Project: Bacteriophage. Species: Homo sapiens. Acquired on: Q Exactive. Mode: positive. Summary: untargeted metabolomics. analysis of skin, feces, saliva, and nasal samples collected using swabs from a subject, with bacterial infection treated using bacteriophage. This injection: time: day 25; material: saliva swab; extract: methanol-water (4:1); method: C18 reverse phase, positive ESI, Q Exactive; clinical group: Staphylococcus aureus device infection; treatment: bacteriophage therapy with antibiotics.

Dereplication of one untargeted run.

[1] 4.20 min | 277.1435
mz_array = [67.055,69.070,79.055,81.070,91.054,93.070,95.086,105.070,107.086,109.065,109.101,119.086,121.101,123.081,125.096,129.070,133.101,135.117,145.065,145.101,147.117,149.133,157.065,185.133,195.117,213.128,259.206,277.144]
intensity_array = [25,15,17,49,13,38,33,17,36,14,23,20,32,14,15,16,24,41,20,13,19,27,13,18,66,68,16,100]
assignment = ["C5H7+","C5H9+","C6H7+","C6H9+","C7H7+","C7H9+","C7H11+","C8H9+","C8H11+","C7H9O+","C8H13+","C9H11+","C9H13+","C8H11O+","C8H13O+","C10H9+","C10H13+","C10H15+","C10H9O+","C11H13+","C11H15+","C11H17+","C11H9O+","C14H17+ (loss of C2H4O4)","C15H15+ (loss of CH6O4)","C15H17O+ (loss of CH2O2 + H2O)","","precursor"]
Assignment: The ion is C16H21O4+.

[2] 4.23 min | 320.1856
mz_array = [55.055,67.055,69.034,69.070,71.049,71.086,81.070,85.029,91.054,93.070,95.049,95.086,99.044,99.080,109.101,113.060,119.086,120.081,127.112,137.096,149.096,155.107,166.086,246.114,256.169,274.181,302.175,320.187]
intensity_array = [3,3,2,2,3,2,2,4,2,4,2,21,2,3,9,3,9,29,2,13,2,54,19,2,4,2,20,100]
assignment = ["C4H7+","C5H7+","","","C4H7O+","","C6H9+","C4H5O2+","","C7H9+","C6H7O+","C7H11+","","C6H11O+","C8H13+","C6H9O2+","C9H11+","C8H10N+","","C9H13O+","","C9H15O2+","C9H12NO2+","","C17H22NO+ (loss of CH2O2 + H2O)","C17H24NO2+ (loss of CH2O2)","C18H24NO3+ (loss of H2O)","precursor"]
Assignment: Ion C18H26NO4+, likely [M+H]+ of C18H25NO4; structure open.

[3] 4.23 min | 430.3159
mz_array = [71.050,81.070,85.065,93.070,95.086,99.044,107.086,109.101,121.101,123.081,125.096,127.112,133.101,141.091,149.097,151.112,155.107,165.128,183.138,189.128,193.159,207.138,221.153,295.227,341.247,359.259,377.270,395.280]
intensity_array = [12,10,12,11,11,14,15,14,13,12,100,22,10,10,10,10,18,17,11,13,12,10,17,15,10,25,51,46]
assignment = ["C4H7O+","C6H9+","C5H9O+","C7H9+","C7H11+","C5H7O2+","C8H11+","C8H13+","C9H13+","C8H11O+","C8H13O+","C8H15O+","C10H13+","C8H13O2+","C10H13O+","C10H15O+","C9H15O2+","C11H17O+","C11H19O2+","C13H17O+","C13H21O+","C13H19O2+","C14H21O2+","C18H31O3+","C23H33O2+ (loss of H11NO4)","C23H35O3+ (loss of H9NO3)","C23H37O4+ (loss of 2 H2O + NH3)","C23H39O5+ (loss of H2O + NH3)"]
Assignment: Ion C23H44NO6+, likely [M+NH4]+ of C23H40O6; structure open.

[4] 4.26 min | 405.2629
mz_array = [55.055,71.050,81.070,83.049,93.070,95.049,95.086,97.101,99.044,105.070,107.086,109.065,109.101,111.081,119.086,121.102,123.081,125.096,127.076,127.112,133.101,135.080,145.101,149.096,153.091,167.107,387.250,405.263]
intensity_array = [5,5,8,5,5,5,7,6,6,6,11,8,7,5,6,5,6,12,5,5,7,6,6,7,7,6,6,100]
assignment = ["C4H7+","C4H7O+","C6H9+","C5H7O+","C7H9+","C6H7O+","C7H11+","C7H13+","C5H7O2+","C8H9+","C8H11+","C7H9O+","C8H13+","C7H11O+","C9H11+","C9H13+","C8H11O+","C8H13O+","C7H11O2+","C8H15O+","C10H13+","C9H11O+","C11H13+","C10H13O+","C9H13O2+","C10H15O2+","","precursor"]
Assignment: Ion C24H37O5+; neutral C24H36O5, RDBE 7; structure open.

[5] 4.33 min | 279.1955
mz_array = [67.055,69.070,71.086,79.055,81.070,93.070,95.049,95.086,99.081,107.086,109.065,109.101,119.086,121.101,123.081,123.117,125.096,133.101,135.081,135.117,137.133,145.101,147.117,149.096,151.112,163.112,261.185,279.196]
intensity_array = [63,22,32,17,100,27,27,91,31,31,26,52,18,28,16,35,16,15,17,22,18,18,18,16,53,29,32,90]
assignment = ["C5H7+","C5H9+","C5H11+","C6H7+","C6H9+","C7H9+","C6H7O+","C7H11+","C6H11O+","C8H11+","C7H9O+","C8H13+","C9H11+","C9H13+","C8H11O+","C9H15+","C8H13O+","C10H13+","C9H11O+","C10H15+","","C11H13+","C11H15+","C10H13O+","C10H15O+","C11H15O+","C17H25O2+ (loss of H2O)","precursor"]
Assignment: Level 3: related to FA 18:3;O, with -CH4 (-16.0313 Da). So [M+H]+ of C17H26O3. The link is tentative.

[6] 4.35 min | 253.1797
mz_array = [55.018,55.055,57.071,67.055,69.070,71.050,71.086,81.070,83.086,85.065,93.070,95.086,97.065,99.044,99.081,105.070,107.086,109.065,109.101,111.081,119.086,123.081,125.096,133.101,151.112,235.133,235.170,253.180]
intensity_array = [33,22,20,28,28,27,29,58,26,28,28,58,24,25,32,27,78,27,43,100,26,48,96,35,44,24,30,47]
assignment = ["C3H3O+","C4H7+","C4H9+","C5H7+","C5H9+","C4H7O+","C5H11+","C6H9+","C6H11+","C5H9O+","C7H9+","C7H11+","C6H9O+","C5H7O2+","C6H11O+","C8H9+","C8H11+","C7H9O+","C8H13+","C7H11O+","C9H11+","C8H11O+","C8H13O+","C10H13+","C10H15O+","","C15H23O2+ (loss of H2O)","precursor"]
Assignment: Ion C15H25O3+, likely [M+H]+ of C15H24O3; structure open.

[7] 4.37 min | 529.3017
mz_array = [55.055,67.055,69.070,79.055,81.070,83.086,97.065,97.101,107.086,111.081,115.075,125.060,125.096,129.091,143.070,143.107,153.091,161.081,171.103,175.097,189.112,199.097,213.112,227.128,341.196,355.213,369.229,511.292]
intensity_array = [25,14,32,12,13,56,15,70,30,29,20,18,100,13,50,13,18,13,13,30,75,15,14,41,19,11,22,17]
assignment = ["C4H7+","C5H7+","C5H9+","C6H7+","C6H9+","C6H11+","C6H9O+","C7H13+","C8H11+","C7H11O+","C6H11O2+","C7H9O2+","C8H13O+","C7H13O2+","C7H11O3+","C8H15O2+","C9H13O2+","C7H13O4+","C9H15O3+","C8H15O4+","C9H17O4+","C10H15O4+","C11H17O4+","C12H19O4+","C18H29O6+","C19H31O6+","C20H33O6+","C27H43O9+ (loss of H2O)"]
Assignment: Ion formula probably C27H45O10+. Another ion of the same compound would help confirm this.

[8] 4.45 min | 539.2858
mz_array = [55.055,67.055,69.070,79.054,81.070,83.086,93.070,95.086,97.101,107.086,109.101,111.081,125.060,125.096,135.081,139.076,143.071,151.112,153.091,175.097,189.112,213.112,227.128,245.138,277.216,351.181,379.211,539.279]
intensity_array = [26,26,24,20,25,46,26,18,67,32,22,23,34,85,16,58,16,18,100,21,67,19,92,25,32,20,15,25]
assignment = ["C4H7+","C5H7+","C5H9+","C6H7+","C6H9+","C6H11+","C7H9+","C7H11+","C7H13+","C8H11+","C8H13+","C7H11O+","C7H9O2+","C8H13O+","C9H11O+","C8H11O2+","C7H11O3+","C10H15O+","C9H13O2+","C8H15O4+","C9H17O4+","C11H17O4+","C12H19O4+","C12H21O5+","C18H29O2+","C19H27O6+","C21H31O6+",""]
Assignment: The ion is C28H43O10+.
